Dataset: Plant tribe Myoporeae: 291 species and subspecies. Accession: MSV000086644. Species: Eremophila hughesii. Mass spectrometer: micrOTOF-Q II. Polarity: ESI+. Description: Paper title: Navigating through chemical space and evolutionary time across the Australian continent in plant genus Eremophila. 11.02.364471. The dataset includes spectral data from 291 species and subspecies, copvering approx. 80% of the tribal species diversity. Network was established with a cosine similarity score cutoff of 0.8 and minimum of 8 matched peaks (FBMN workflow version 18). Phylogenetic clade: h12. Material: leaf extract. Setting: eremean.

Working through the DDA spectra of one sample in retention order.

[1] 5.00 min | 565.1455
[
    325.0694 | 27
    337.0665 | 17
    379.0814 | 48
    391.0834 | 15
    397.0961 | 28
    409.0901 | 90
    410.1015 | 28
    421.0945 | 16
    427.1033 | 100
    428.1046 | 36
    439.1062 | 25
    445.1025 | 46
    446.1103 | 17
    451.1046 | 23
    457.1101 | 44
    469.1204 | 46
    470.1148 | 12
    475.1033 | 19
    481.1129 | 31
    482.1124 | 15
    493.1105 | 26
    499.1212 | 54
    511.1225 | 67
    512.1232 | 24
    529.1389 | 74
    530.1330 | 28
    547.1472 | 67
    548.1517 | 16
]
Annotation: Isoschaftoside, O=c1cc(-c2ccc(O)cc2)oc2c(C3OC(CO)C(O)C(O)C3O)c(O)c(C3OCC(O)C(O)C3O)c(O)c12 or a close isomer (C26H28O14, [M+H]+).
Candidates for C26H28O14 [M+H]+, with the chance of each: Isoschaftoside, O=c1cc(-c2ccc(O)cc2)oc2c(C3OC(CO)C(O)C(O)C3O)c(O)c(C3OCC(O)C(O)C3O)c(O)c12 27%; Schaftoside, O=c1cc(-c2ccc(O)cc2)oc2c(C3OCC(O)C(O)C3O)c(O)c(C3OC(CO)C(O)C(O)C3O)c(O)c12 25%; not listed 48%
Annotated peaks: m/z 325.0694 C18H13O6+; m/z 337.0665 C19H13O6+; m/z 391.0834 C15H19O12+; m/z 445.1025 C18H21O13+; m/z 457.1101 C23H21O10+; m/z 481.1129 C25H21O10+ (CH8O4 lost); m/z 493.1105 C26H21O10+ (H8O4 lost); m/z 499.1212 C25H23O11+ (CH6O3 lost); m/z 511.1225 C26H23O11+ (3 H2O lost); m/z 529.1389 C26H25O12+ (2 H2O lost); m/z 547.1472 C26H27O13+ (H2O lost)

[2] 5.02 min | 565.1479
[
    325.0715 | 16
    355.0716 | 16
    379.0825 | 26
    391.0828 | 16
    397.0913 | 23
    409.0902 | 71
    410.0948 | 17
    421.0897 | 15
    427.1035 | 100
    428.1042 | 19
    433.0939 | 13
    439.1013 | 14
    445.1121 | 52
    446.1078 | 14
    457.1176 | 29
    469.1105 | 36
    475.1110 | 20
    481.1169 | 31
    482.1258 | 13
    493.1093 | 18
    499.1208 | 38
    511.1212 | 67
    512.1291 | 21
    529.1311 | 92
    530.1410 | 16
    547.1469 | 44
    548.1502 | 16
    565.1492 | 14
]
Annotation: Isoschaftoside, O=c1cc(-c2ccc(O)cc2)oc2c(C3OC(CO)C(O)C(O)C3O)c(O)c(C3OCC(O)C(O)C3O)c(O)c12 or a close isomer (C26H28O14, [M+H]+). Likely class: Flavonoids.
Candidates for C26H28O14 [M+H]+, with the chance of each: Isoschaftoside, O=c1cc(-c2ccc(O)cc2)oc2c(C3OC(CO)C(O)C(O)C3O)c(O)c(C3OCC(O)C(O)C3O)c(O)c12 27%; Schaftoside, O=c1cc(-c2ccc(O)cc2)oc2c(C3OCC(O)C(O)C3O)c(O)c(C3OC(CO)C(O)C(O)C3O)c(O)c12 25%; not listed 48%
Annotated peaks: m/z 325.0715 C18H13O6+; m/z 379.0825 C14H19O12+; m/z 391.0828 C15H19O12+; m/z 397.0913 C21H17O8+; m/z 421.0897 C23H17O8+; m/z 439.1013 C23H19O9+; m/z 445.1121 C22H21O10+; m/z 457.1176 C23H21O10+; m/z 469.1105 C24H21O10+ (C2H8O4 lost); m/z 475.1110 C19H23O14+ (C7H6 lost); m/z 481.1169 C25H21O10+ (CH8O4 lost); m/z 493.1093 C26H21O10+ (H8O4 lost); m/z 499.1208 C25H23O11+ (CH6O3 lost); m/z 511.1212 C26H23O11+ (3 H2O lost); m/z 529.1311 C26H25O12+ (2 H2O lost); m/z 547.1469 C26H27O13+ (H2O lost); m/z 565.1492 precursor

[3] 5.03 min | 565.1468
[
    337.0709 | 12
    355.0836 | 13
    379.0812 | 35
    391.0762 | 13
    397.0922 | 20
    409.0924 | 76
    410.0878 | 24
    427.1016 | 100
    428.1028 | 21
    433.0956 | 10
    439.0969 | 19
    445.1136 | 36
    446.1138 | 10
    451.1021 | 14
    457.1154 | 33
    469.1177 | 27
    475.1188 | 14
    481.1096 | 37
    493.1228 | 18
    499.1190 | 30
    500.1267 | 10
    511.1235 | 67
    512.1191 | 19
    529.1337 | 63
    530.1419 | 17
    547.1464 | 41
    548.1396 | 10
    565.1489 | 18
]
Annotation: Isoschaftoside, O=c1cc(-c2ccc(O)cc2)oc2c(C3OC(CO)C(O)C(O)C3O)c(O)c(C3OCC(O)C(O)C3O)c(O)c12 or a close isomer (C26H28O14, [M+H]+). Likely class: Flavonoids.
Candidates for C26H28O14 [M+H]+, with the chance of each: Isoschaftoside, O=c1cc(-c2ccc(O)cc2)oc2c(C3OC(CO)C(O)C(O)C3O)c(O)c(C3OCC(O)C(O)C3O)c(O)c12 27%; Schaftoside, O=c1cc(-c2ccc(O)cc2)oc2c(C3OCC(O)C(O)C3O)c(O)c(C3OC(CO)C(O)C(O)C3O)c(O)c12 25%; not listed 48%
Annotated peaks: m/z 337.0709 C19H13O6+; m/z 397.0922 C21H17O8+; m/z 409.0924 C15H21O13+; m/z 427.1016 C22H19O9+; m/z 439.0969 C23H19O9+; m/z 445.1136 C22H21O10+; m/z 451.1021 C24H19O9+; m/z 457.1154 C23H21O10+; m/z 469.1177 C24H21O10+ (C2H8O4 lost); m/z 475.1188 C23H23O11+ (C3H6O3 lost); m/z 481.1096 C25H21O10+ (CH8O4 lost); m/z 499.1190 C25H23O11+ (CH6O3 lost); m/z 511.1235 C26H23O11+ (3 H2O lost); m/z 529.1337 C26H25O12+ (2 H2O lost); m/z 547.1464 C26H27O13+ (H2O lost); m/z 565.1489 precursor

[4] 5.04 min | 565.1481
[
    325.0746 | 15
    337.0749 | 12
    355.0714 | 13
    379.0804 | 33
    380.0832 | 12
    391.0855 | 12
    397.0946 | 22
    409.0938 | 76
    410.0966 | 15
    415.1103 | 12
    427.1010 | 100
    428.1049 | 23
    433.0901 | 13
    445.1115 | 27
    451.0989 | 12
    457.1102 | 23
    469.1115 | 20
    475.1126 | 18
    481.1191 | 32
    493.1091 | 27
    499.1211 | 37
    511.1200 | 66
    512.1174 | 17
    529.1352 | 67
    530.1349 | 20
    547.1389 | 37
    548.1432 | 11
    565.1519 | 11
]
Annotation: Isoschaftoside, O=c1cc(-c2ccc(O)cc2)oc2c(C3OC(CO)C(O)C(O)C3O)c(O)c(C3OCC(O)C(O)C3O)c(O)c12 or a close isomer (C26H28O14, [M+H]+). Likely class: Flavonoids.
Candidates for C26H28O14 [M+H]+, with the chance of each: Isoschaftoside, O=c1cc(-c2ccc(O)cc2)oc2c(C3OC(CO)C(O)C(O)C3O)c(O)c(C3OCC(O)C(O)C3O)c(O)c12 27%; Schaftoside, O=c1cc(-c2ccc(O)cc2)oc2c(C3OCC(O)C(O)C3O)c(O)c(C3OC(CO)C(O)C(O)C3O)c(O)c12 25%; not listed 48%
Annotated peaks: m/z 325.0746 C11H17O11+; m/z 337.0749 C12H17O11+; m/z 391.0855 C15H19O12+; m/z 409.0938 C15H21O13+; m/z 415.1103 C14H23O14+; m/z 427.1010 C22H19O9+; m/z 433.0901 C24H17O8+; m/z 445.1115 C22H21O10+; m/z 451.0989 C24H19O9+; m/z 457.1102 C23H21O10+; m/z 469.1115 C24H21O10+ (C2H8O4 lost); m/z 475.1126 C19H23O14+ (C7H6 lost); m/z 493.1091 C26H21O10+ (H8O4 lost); m/z 499.1211 C25H23O11+ (CH6O3 lost); m/z 511.1200 C26H23O11+ (3 H2O lost); m/z 529.1352 C26H25O12+ (2 H2O lost); m/z 547.1389 C26H27O13+ (H2O lost); m/z 565.1519 precursor

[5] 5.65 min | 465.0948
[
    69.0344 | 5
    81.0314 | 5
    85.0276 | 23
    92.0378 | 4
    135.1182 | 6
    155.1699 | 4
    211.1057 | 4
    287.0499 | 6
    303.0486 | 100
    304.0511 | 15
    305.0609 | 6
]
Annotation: Ion formula C21H21O12+; adduct and structure open.
Annotated peaks: m/z 69.0344 C4H5O+; m/z 85.0276 C4H5O2+; m/z 135.1182 C10H15+; m/z 303.0486 C15H11O7+

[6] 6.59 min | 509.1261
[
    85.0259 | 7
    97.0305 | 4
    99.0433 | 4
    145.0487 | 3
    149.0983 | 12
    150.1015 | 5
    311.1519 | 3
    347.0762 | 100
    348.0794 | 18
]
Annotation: C23H25O13+; most likely C23H24O13 as [M+H]+. No structure assigned. Likely class: Flavonoids.
Annotated peaks: m/z 347.0762 C17H15O8+

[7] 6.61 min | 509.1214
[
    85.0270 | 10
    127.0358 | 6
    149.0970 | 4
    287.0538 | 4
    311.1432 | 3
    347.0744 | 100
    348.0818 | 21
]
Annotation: C23H25O13+; most likely C23H24O13 as [M+H]+. No structure assigned. Likely class: Flavonoids.
Annotated peaks: m/z 85.0270 C4H5O2+; m/z 149.0970 C10H13O+; m/z 347.0744 C17H15O8+

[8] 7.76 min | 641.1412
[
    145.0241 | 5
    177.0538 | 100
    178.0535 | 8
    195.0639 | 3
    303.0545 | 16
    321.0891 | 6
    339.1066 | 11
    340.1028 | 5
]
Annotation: Ion formula C31H29O15+; adduct and structure open. Likely class: Flavonoids.
Annotated peaks: m/z 177.0538 C10H9O3+; m/z 303.0545 C8H15O12+; m/z 321.0891 C23H13O2+; m/z 339.1066 C16H19O8+

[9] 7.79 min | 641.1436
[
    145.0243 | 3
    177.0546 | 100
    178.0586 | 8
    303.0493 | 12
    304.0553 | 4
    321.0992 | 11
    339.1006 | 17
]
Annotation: Ion formula C31H29O15+; adduct and structure open. Likely class: Flavonoids.
Annotated peaks: m/z 177.0546 C10H9O3+; m/z 303.0493 C15H11O7+; m/z 339.1006 C23H15O3+

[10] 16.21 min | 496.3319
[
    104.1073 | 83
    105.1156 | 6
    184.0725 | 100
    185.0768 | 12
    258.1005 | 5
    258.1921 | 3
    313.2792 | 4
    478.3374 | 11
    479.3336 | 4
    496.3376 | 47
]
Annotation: Ion formula C24H51NO7P+; adduct and structure open. Likely class: Glycerophospholipids.
Annotated peaks: m/z 104.1073 C5H14NO+; m/z 184.0725 C5H15NO4P+; m/z 496.3376 precursor

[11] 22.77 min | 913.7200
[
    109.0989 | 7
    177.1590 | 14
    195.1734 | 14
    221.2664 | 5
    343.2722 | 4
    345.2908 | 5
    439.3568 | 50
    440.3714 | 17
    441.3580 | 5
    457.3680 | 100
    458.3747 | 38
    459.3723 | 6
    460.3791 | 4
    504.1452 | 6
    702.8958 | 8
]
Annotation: Ion formula C60H97O6+; adduct and structure open. Likely class: Prenol lipids.
Annotated peaks: m/z 195.1734 C13H23O+; m/z 439.3568 C30H47O2+; m/z 441.3580 C26H49O5+; m/z 457.3680 C30H49O3+

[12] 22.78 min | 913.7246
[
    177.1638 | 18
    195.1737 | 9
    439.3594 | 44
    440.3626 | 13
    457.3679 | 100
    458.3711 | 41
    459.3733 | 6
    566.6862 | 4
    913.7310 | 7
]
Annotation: Ion formula C60H97O6+; adduct and structure open. Likely class: Prenol lipids.
Annotated peaks: m/z 177.1638 C13H21+; m/z 195.1737 C13H23O+; m/z 439.3594 C30H47O2+; m/z 457.3679 C30H49O3+; m/z 913.7310 precursor

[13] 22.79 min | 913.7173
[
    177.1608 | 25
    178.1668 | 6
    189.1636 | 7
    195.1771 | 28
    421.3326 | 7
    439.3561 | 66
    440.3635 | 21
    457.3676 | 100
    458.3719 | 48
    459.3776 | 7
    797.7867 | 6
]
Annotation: Ion formula C60H97O6+; adduct and structure open. Likely class: Prenol lipids.
Candidates for C30H48O3 [2M+H]+, with the chance of each: CC12CCC3C(C)(C)C(O)CCC3(C)C1CCC1C(=CC(=O)C3C(C)(C)C(O)CCC13C)C2 13%; CC1CCC2(C)CCC3(C)C(=CC(=O)C4C5(C)CCC(O)C(C)(CO)C5CCC43C)C2C1C 4%; not listed 83%
Annotated peaks: m/z 189.1636 C14H21+; m/z 421.3326 C26H45O4+; m/z 439.3561 C30H47O2+; m/z 457.3676 C30H49O3+

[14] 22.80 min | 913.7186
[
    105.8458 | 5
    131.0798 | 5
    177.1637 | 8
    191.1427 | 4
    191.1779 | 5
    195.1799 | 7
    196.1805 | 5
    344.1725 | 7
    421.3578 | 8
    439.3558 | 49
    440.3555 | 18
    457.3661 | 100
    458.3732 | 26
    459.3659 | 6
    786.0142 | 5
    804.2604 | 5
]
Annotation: Ion formula C60H97O6+; adduct and structure open. Likely class: Prenol lipids.
Annotated peaks: m/z 177.1637 C13H21+; m/z 191.1427 C13H19O+; m/z 191.1779 C14H23+; m/z 439.3558 C30H47O2+; m/z 457.3661 C30H49O3+
